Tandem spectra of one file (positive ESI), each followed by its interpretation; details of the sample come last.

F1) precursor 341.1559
162.0761=999 C6H12NO4+|84.0450=261 C4H6NO+|126.0552=221 C6H8NO2+|180.0867=195 C6H14NO5+|
144.0656=147 C6H10NO3+|96.0449=61 C5H6NO+|306.1182=54 C12H20NO8+ loss of H2O + NH3|98.0604=53 C5H8NO+|
85.0290=42 C4H5O2+|323.1429=38|114.0553=37|127.0387=34
Interpretation: C12H25N2O9+; most likely C12H24N2O9 as [M+H]+. No structure assigned. tR 0.5 min.

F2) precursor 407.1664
407.1663=999 C16H27N2O10+ precursor|245.1133=633 C10H17N2O5+|209.0922=109 C10H13N2O3+|186.0999=53|
230.0899=47|349.1105=33|227.1027=23|163.0869=21
Interpretation: C16H27N2O10+; most likely C16H26N2O10 as [M+H]+. No structure assigned. tR 0.6 min.
Ranked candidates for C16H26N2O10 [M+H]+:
COC1=C(NCC(=O)O)CC(O)(COC2C(CO)OC(O)C(O)C2O)CC1=N (in silico) (12%)
not listed (88%)

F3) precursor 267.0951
86.0971=999 C5H12N+|249.0846=846 C10H14N2NaO4+ loss of H2O|99.0447=718 C5H7O2+|267.0940=474 C10H16N2NaO5+ precursor|
84.0814=399 C5H10N+|129.1025=394 C6H13N2O+|84.0451=356 C4H6NO+|135.0475=354|
175.1196=335|136.0757=294 C8H10NO+|117.0550=235 C5H9O3+|89.0604=210 C4H9O2+|
116.0706=199 C5H10NO2+|130.0863=188 C6H12NO2+
Interpretation: palythine, COC1C(=N)CC(O)(CO)CC1=NCC(=O)O; C10H16N2O5, [M+Na]+. No standard was run. Class: Carboxylic acids and derivatives. This ion alone may not settle the call. tR 0.6 min.

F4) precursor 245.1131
245.1134=999 C10H17N2O5+ precursor|186.1000=241|230.0898=155 C9H14N2O5+•|209.0921=49 C10H13N2O3+ loss of 2 H2O|
137.0711=26 C7H9N2O+|199.1076=18 C9H15N2O3+ loss of CH2O2|197.0924=16 C9H13N2O3+ loss of CH4O2|227.1027=16 C10H15N2O4+ loss of H2O|
150.0788=15|184.0843=14|151.0867=14 C8H11N2O+ loss of C2H6O4|117.0549=12 C5H9O3+|
170.0812=10 C8H12NO3+ loss of C2H5NO2|163.0867=9
Interpretation: Composition C10H17N2O5+; not identified further. Class: Carboxylic acids and derivatives. tR 0.6 min.

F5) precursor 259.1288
259.1287=999 C11H19N2O5+ precursor|244.1053=252 C10H16N2O5+•|184.0842=140 C8H12N2O3+•|213.0869=81 C9H13N2O4+ loss of C2H6O|
223.1076=50 C11H15N2O3+ loss of 2 H2O|212.0790=35 C9H12N2O4+•|185.0921=32 C8H13N2O3+ loss of C3H6O2|81.0341=29 C5H5O+|
99.0445=24 C5H7O2+|197.0805=20 C10H13O4+ loss of CH6N2O|151.0866=15 C8H11N2O+|170.0812=14 C8H12NO3+ loss of C3H7NO2|
211.1077=12 C10H15N2O3+ loss of CH4O2|163.0865=12 C9H11N2O+ loss of C2H8O4
Interpretation: C11H19N2O5+; most likely C11H18N2O5 as [M+H]+. No structure assigned. tR 0.6 min.
Ranked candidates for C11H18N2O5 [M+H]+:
aplysiapalythine C, CN=C1CC(O)(CO)CC(NCC(=O)O)=C1OC (29%)
COC1=C(NC=C(O)CO)CC(O)(CO)CC1=N (in silico) (6%)
not listed (65%)

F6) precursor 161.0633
99.0446=999 C5H7O2+ loss of C2H6S|161.0629=162 C7H13O2S+ precursor|81.0341=139 C5H5O+ loss of C2H8OS|117.0550=80
Interpretation: Composition C7H13O2S+; not identified further. This ion alone may not settle the call. tR 0.7 min.

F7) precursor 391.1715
391.1715=999 C16H27N2O9+ precursor|245.1132=665 C10H17N2O5+|259.1289=110 C11H19N2O5+|209.0921=99 C10H13N2O3+|
186.0999=45|230.0898=44|329.1348=35 C14H21N2O7+ loss of C2H6O2|163.0866=33 C9H11N2O+|
149.0233=32 C8H5O3+|223.1079=31 C11H15N2O3+|227.1028=25|213.0873=21
Interpretation: C16H27N2O9+; most likely C16H26N2O9 as [M+H]+. No structure assigned. tR 0.7 min.

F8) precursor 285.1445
285.1449=999 C13H21N2O5+ precursor|197.0921=369 C9H13N2O3+ loss of C4H8O2|241.0819=221 C10H13N2O5+ loss of C3H8|270.1210=179 C12H18N2O5+•|
226.1312=160 C11H18N2O3+•|239.1027=29 C11H15N2O4+ loss of C2H6O|195.1128=23 C10H15N2O2+ loss of C3H6O3|138.0551=15 C7H8NO2+|
262.1262=12
Interpretation: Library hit: Palythene; C13H20N2O5; [M+H]+; O(C)C1=C(NC=CC)CC(O)(CO)CC1=NCC(=O)O. The isomer CCC=NC1=C(OC)C(=NCC(=O)O)CC(O)(CO)C1 fits about as well. (Carboxylic acids and derivatives). tR 0.7 min.

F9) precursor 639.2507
261.0870=999|233.0921=575|329.1342=528|249.1234=324|
217.0973=272 C12H13N2O2+|293.1131=199|577.2507=195 C34H36F3N2OS+ loss of CH2O3|189.1022=159 C11H13N2O+|
247.1078=159|209.0921=155|203.1180=150 C12H15N2O+|559.2400=127 C34H34F3N2S+ loss of CH4O4|
267.1340=125|275.1026=118
Interpretation: Ion C35H38F3N2O4S+; neutral C35H37F3N2O4S, RDBE 17; structure open. tR 0.8 min.

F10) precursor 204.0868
126.0552=999 C6H8NO2+ loss of C2H6O3|84.0451=776 C4H6NO+|138.0551=354 C7H8NO2+ loss of CH6O3|142.0864=217|
144.0657=154 C6H10NO3+ loss of C2H4O2|98.0606=73 C5H8NO+|204.0861=58 C8H14NO5+ precursor|96.0449=54 C5H6NO+|
168.0658=45 C8H10NO3+ loss of 2 H2O|114.0554=36 C5H8NO2+ loss of C3H6O3|186.0763=36 C8H12NO4+ loss of H2O
Interpretation: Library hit: N-acetylglucosamine; C8H15NO6; [M+H-H2O]+; CC(=O)NC1C(O)OC(CO)C(O)C1O. Compound class: Organic oxygen compounds > Organooxygen compounds. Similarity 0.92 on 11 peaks. tR 0.9 min.

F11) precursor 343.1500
343.1500=999 C15H23N2O7+ precursor|297.1081=107 C13H17N2O6+ loss of C2H6O|297.1444=103 C14H21N2O5+ loss of CH2O2|328.1265=82 C14H20N2O7+•|
310.1159=76 C14H18N2O6+•|255.0975=76 C11H15N2O5+ loss of C4H8O2|282.1210=72 C13H18N2O5+•|283.1288=67 C13H19N2O5+ loss of C2H4O2|
253.1183=37 C12H17N2O4+ loss of C3H6O3|247.1076=29 C13H15N2O3+ loss of C2H8O4|193.0972=24 C10H13N2O2+|311.1236=23|
251.1023=21 C12H15N2O4+ loss of C3H8O3|284.1365=19 C13H20N2O5+•
Interpretation: C15H23N2O7+; most likely C15H22N2O7 as [M+H]+. No structure assigned. Class: Carboxylic acids and derivatives. tR 0.9 min.

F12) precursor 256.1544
256.1544=999 C13H22NO4+ precursor|132.0657=166 C5H10NO3+|107.0859=151 C8H11+|125.0963=45 C8H13O+|
114.0552=42 C5H8NO2+|238.1429=13|196.1329=11 C11H18NO2+ loss of C2H4O2|79.0546=7 C6H7+|
238.0702=7|172.0965=7|91.0547=7|84.0813=7|
192.0652=6|96.0449=6
Interpretation: Composition C13H22NO4+; not identified further. tR 1.0 min.

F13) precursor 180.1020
180.1015=999 C10H14NO2+ precursor|162.0913=127 C10H12NO+ loss of H2O|99.0446=80 C5H7O2+ loss of C5H7N|121.0888=78 C8H11N+•|
81.0342=75 C5H5O+ loss of C5H9NO|134.0965=42 C9H12N+ loss of CH2O2|100.0480=22|82.0374=22|
152.0705=20 C8H10NO2+ loss of C2H4|110.0351=18|86.0972=17|130.0865=16 C6H12NO2+ loss of C4H2|
120.0811=16 C8H10N+ loss of C2H4O2|121.0652=15 C8H9O+ loss of C2H5NO
Interpretation: C10H14NO2+; most likely C10H13NO2 as [M+H]+. No structure assigned. tR 1.0 min.

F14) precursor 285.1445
285.1445=999 C13H21N2O5+ precursor|197.0921=390 C9H13N2O3+ loss of C4H8O2|241.0819=231 C10H13N2O5+ loss of C3H8|270.1210=185 C12H18N2O5+•|
226.1312=171 C11H18N2O3+•|195.1128=24 C10H15N2O2+ loss of C3H6O3|239.1028=24 C11H15N2O4+ loss of C2H6O|138.0551=14 C7H8NO2+
Interpretation: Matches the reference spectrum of Palythene. Formula C13H20N2O5, ion [M+H]+, structure CC=CNC1=C(OC)C(=NCC(=O)O)CC(O)(CO)C1. The spectrum does not separate it from CCC=NC1=C(OC)C(=NCC(=O)O)CC(O)(CO)C1. Class: Organic acids and derivatives > Carboxylic acids and derivatives. tR 1.2 min.

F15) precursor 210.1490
210.1490=999 C12H20NO2+ precursor|99.0446=692 C5H7O2+|81.0342=466 C5H5O+|197.0810=217|
185.0810=65|117.0549=48|161.0633=33|150.1278=31 C10H16N+ loss of C2H4O2|
192.1382=27|100.0479=24|192.1013=22
Interpretation: Composition C12H20NO2+; not identified further. tR 1.4 min.

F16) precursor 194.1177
194.1178=999 C11H16NO2+ precursor|91.0548=111 C7H7+|121.0889=83 C8H11N+•|176.1072=44 C11H14NO+ loss of H2O|
177.0410=35|148.1120=24 C10H14N+ loss of CH2O2|162.0914=20 C10H12NO+ loss of CH4O|176.0700=17|
120.0815=14 C8H10N+ loss of C3H6O2|148.0759=13 C9H10NO+ loss of C2H6O|134.0964=11 C9H12N+ loss of C2H4O2|152.0708=10 C8H10NO2+ loss of C3H6|
135.0440=9 C8H7O2+ loss of C3H9N|102.0553=8 C4H8NO2+ loss of C7H8
Interpretation: C11H16NO2+; most likely C11H15NO2 as [M+H]+. No structure assigned. tR 1.6 min.

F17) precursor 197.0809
81.0341=999 C5H5O+|99.0445=290 C5H7O2+ loss of C5H6O2|197.0797=116 C10H13O4+ precursor|179.1058=107|
120.0812=87|137.0603=55 C8H9O2+ loss of C2H4O2|89.0602=55 C4H9O2+|151.0756=51 C9H11O2+ loss of CH2O2|
107.0861=50 C8H11+ loss of C2H2O4|135.1174=50|84.0814=44|133.1012=42|
95.0496=42 C6H7O+|165.0657=39
Interpretation: Composition C10H13O4+; not identified further. tR 1.7 min.

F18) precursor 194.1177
194.1178=999 C11H16NO2+ precursor|91.0548=283 C7H7+|148.1121=90 C10H14N+ loss of CH2O2|176.1070=76 C11H14NO+ loss of H2O|
121.0890=66 C8H11N+•|102.0554=29 C4H8NO2+ loss of C7H8|176.0706=27|162.0912=22 C10H12NO+ loss of CH4O|
134.0968=21 C9H12N+ loss of C2H4O2|148.0755=14 C9H10NO+ loss of C2H6O|166.0855=13|120.0812=13 C8H10N+ loss of C3H6O2|
176.0343=12|147.1171=9
Interpretation: C11H16NO2+; most likely C11H15NO2 as [M+H]+. No structure assigned. tR 2.0 min.

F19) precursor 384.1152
252.0728=999 C9H10N5O4+ (*n1cnc2c(NC(CC(=O)O)C(=O)O)ncnc21)|384.1156=125 C14H18N5O8+ precursor|162.0775=113 C7H8N5+|234.0622=89|
136.0620=74 C5H6N5+ protonated adenine|206.0673=62|192.0515=55|188.0568=39
Interpretation: Neutral formula C14H17N5O8 ([M+H]+); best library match S-N6-succinyladenosine, SMILES O=C(O)CC(Nc1ncnc2c1ncn2C1OC(CO)C(O)C1O)C(=O)O. Class: Purine nucleosides. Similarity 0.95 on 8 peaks. tR 2.0 min.

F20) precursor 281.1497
281.1507=999 C14H21N2O4+ precursor|136.0760=667 C8H10NO+|136.0622=202|263.1397=200 C14H19N2O3+ loss of H2O|
245.1291=194 C14H17N2O2+ loss of 2 H2O|162.0412=174|123.0794=138|182.0814=94 C9H12NO3+ loss of C5H9NO|
263.1037=72|119.0493=57 C8H7O+|91.0546=46 C7H7+|104.0534=46|
122.0716=44|165.0552=44 C9H9O3+
Interpretation: C14H21N2O4+; most likely C14H20N2O4 as [M+H]+. No structure assigned. Class: Carboxylic acids and derivatives. tR 2.1 min.

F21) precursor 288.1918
86.0971=999 C5H12N+|185.1650=852 C10H21N2O+|213.1599=304 C11H21N2O2+ loss of C2H5NO2|189.1235=288 C8H17N2O3+ loss of C5H9NO|
175.1193=100|143.1181=39
Interpretation: C13H26N3O4+; most likely C13H25N3O4 as [M+H]+. No structure assigned. Class: Polypeptides. tR 2.2 min.

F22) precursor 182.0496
182.0497=999 C6H8N5S+ precursor|134.0463=99 C5H4N5+ loss of CH4S|165.0233=34 C6H5N4S+ loss of NH3|140.0706=21|
164.0702=21|136.0759=20|152.0565=18|164.1073=15|
167.0264=11|135.0306=11|122.0602=9|150.0191=9|
154.0864=8|140.0277=8 C5H6N3S+ loss of CH2N2
Interpretation: C6H8N5S+; most likely C6H7N5S as [M+H]+. No structure assigned. tR 2.2 min.
Ranked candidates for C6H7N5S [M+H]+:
6-Methylthioguanine, CSc1nc(N)nc2[nH]cnc12 (36%)
2-methylsulfanyl-7H-purin-6-amine, CSc1nc(N)c2[nH]cnc2n1 (8%)
not listed (56%)

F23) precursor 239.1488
89.0603=999 C4H9O2+|133.0861=394 C6H13O3+|239.1459=141|138.0632=43|
180.0740=37|151.0967=36|137.0598=34|177.1125=33
Interpretation: Composition C10H23O6+; not identified further. Class: Organooxygen compounds. tR 2.3 min.

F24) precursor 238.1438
137.0598=999 C8H9O2+|238.1437=933 C13H20NO3+ precursor|179.0703=657 C10H11O3+ loss of C3H9N|147.0442=275|
119.0494=219 C8H7O+|91.0548=157 C7H7+|220.0962=59|220.1318=40|
151.0758=34
Interpretation: Composition C13H20NO3+; not identified further. tR 2.3 min.

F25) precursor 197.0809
81.0341=999 C5H5O+|99.0445=322 C5H7O2+ loss of C5H6O2|197.0807=138 C10H13O4+ precursor
Interpretation: Composition C10H13O4+; not identified further. tR 2.3 min.

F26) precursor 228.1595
228.1592=999 C12H22NO3+ precursor|210.1490=258 C12H20NO2+ loss of H2O|112.1125=246 C7H14N+|210.0762=113|
168.0654=84|182.0811=72|192.1383=70 C12H18NO+ loss of 2 H2O|196.1701=38|
93.0705=34 C7H9+|210.1677=34|99.0446=33 C5H7O2+|168.1018=31 C9H14NO2+ loss of C3H8O|
136.0761=30|96.0815=29 C6H10N+
Interpretation: Composition C12H22NO3+; not identified further. tR 2.3 min.

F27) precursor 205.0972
188.0707=999 C11H10NO2+ loss of NH3|146.0601=902 C9H8NO+ loss of C2H5NO|144.0809=158 C10H10N+ loss of CH3NO2|118.0654=132 C8H8N+ loss of C3H5NO2|
159.0918=89 C10H11N2+ loss of CH2O2|205.0985=60 C11H13N2O2+ precursor|132.0809=55 C9H10N+ loss of C2H3NO2|170.0601=53 C11H8NO+ loss of H2O + NH3
Interpretation: C11H12N2O2, seen as [M+H]+. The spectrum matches Tryptophan, c1cccc2[nH]cc(CC(N)C(=O)O)c12 (MSI level 2). Alternative with the same formula: O=C(O)CNCc1c[nH]c2ccccc12. Belongs to Organoheterocyclic compounds > Indoles and derivatives. tR 2.4 min.

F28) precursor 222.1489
222.1489=999 C13H20NO2+ precursor|91.0548=519 C7H7+|130.0864=114 C6H12NO2+ loss of C7H8|87.0447=43 C4H7O2+|
204.1015=42|176.1067=34 C11H14NO+ loss of C2H6O|136.1121=27 C9H14N+ loss of C4H6O2|149.1199=23|
116.0708=22 C5H10NO2+|204.1381=18
Interpretation: Composition C13H20NO2+; not identified further. tR 2.4 min.

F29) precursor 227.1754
114.0917=999 C6H12NO+|227.1754=619 C12H23N2O2+ precursor|209.1649=141 C12H21N2O+ loss of H2O|96.0813=139 C6H10N+
Interpretation: Composition C12H23N2O2+; not identified further. tR 2.5 min.

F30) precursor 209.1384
89.0603=999 C4H9O2+|133.0861=312 C6H13O3+ loss of C3H8O2|103.0758=108 C5H11O2+|151.0965=62 C6H15O4+ loss of C3H6O|
87.0447=45 C4H7O2+|107.0707=41 C4H11O3+
Interpretation: C9H21O5+; most likely C9H20O5 as [M+H]+. No structure assigned. Class: Organooxygen compounds. tR 2.5 min.

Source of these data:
Source given for the study: environmental samples
Instrument: Q Exactive
Study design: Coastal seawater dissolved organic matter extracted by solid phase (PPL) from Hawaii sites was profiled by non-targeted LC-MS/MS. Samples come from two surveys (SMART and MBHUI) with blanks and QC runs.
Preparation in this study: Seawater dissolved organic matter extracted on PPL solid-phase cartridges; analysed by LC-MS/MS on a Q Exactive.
Extract: PPL solid phase extraction
Setting: coastal survey (SMART)
Material: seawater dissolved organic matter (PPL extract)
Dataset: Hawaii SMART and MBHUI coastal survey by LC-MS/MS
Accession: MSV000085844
